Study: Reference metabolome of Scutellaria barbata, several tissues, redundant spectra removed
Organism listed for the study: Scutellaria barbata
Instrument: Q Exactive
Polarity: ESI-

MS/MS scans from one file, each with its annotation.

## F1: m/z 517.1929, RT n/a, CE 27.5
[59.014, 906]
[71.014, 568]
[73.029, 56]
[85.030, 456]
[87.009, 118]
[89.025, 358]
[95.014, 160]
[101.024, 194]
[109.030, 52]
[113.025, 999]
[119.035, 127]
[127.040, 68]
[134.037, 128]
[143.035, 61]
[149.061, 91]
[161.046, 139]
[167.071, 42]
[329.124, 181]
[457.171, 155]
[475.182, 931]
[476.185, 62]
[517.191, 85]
Composition C23H33O13-; not identified further. (p = 1.00).
Annotated peaks: 59.014 = C2H3O2-; 71.014 = C3H3O2-; 73.029 = C3H5O2-; 85.030 = C4H5O2-; 87.009 = C3H3O3-; 89.025 = C3H5O3-; 95.014 = C5H3O2-; 101.024 = C4H5O3-; 109.030 = C6H5O2-; 113.025 = C5H5O3-; 119.035 = C4H7O4-; 127.040 = C6H7O3-; 134.037 = C8H6O2-•; 143.035 = C6H7O4-; 149.061 = C9H9O2-; 161.046 = C6H9O5-; 167.071 = C9H11O3-; 329.124 = C15H21O8-; 457.171 = C21H29O11-; 475.182 = C21H31O12-; 517.191 = precursor

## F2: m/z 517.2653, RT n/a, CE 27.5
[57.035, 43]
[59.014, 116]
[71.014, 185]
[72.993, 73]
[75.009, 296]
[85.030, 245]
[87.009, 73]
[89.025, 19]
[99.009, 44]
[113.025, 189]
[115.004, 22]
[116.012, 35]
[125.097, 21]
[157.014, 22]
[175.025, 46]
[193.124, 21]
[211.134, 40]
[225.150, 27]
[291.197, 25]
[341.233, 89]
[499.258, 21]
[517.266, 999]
Likely formula C25H42O11 ([M-H]-, ion C25H41O11-). (p = 0.99).
Annotated peaks: 57.035 = C3H5O-; 59.014 = C2H3O2-; 71.014 = C3H3O2-; 72.993 = C2HO3-; 75.009 = C2H3O3-; 85.030 = C4H5O2-; 87.009 = C3H3O3-; 89.025 = C3H5O3-; 99.009 = C4H3O3-; 113.025 = C5H5O3-; 115.004 = C4H3O4-; 125.097 = C8H13O-; 157.014 = C6H5O5-; 175.025 = C6H7O6-; 193.124 = C12H17O2-; 211.134 = C12H19O3-; 225.150 = C13H21O3-; 291.197 = C18H27O3-; 341.233 = C19H33O5-; 517.266 = precursor

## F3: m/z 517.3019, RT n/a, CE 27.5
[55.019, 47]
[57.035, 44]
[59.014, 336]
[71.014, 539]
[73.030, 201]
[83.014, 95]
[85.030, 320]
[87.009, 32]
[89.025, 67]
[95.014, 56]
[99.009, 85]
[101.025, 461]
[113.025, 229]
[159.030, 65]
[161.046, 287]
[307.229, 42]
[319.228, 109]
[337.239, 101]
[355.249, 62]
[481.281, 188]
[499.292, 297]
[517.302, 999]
Likely formula C26H46O10 ([M-H]-, ion C26H45O10-). (p = 0.94).
Annotated peaks: 55.019 = C3H3O-; 57.035 = C3H5O-; 59.014 = C2H3O2-; 71.014 = C3H3O2-; 73.030 = C3H5O2-; 83.014 = C4H3O2-; 85.030 = C4H5O2-; 87.009 = C3H3O3-; 89.025 = C3H5O3-; 95.014 = C5H3O2-; 99.009 = C4H3O3-; 101.025 = C4H5O3-; 113.025 = C5H5O3-; 159.030 = C6H7O5-; 161.046 = C6H9O5-; 307.229 = C19H31O3-; 319.228 = C20H31O3-; 337.239 = C20H33O4-; 355.249 = C20H35O5-; 481.281 = C26H41O8-; 499.292 = C26H43O9-; 517.302 = precursor

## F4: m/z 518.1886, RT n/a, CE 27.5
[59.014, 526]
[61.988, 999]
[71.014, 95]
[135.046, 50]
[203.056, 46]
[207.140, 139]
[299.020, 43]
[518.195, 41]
Tentative composition C22H32NO13-. (p = 0.83).
Annotated peaks: 59.014 = C2H3O2-; 71.014 = C3H3O2-; 135.046 = C8H7O2-; 203.056 = C8H11O6-; 207.140 = C13H19O2-

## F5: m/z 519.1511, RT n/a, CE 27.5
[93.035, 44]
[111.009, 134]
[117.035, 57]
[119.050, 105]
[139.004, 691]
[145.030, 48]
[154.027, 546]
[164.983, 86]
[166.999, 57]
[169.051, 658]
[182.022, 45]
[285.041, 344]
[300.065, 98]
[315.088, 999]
Tentative composition C25H27O12-. (p = 0.84).
Annotated peaks: 93.035 = C6H5O-; 111.009 = C5H3O3-; 117.035 = C8H5O-; 119.050 = C8H7O-; 145.030 = C9H5O2-; 154.027 = C7H6O4-•; 169.051 = C8H9O4-; 285.041 = C15H9O6-; 315.088 = C17H15O6-
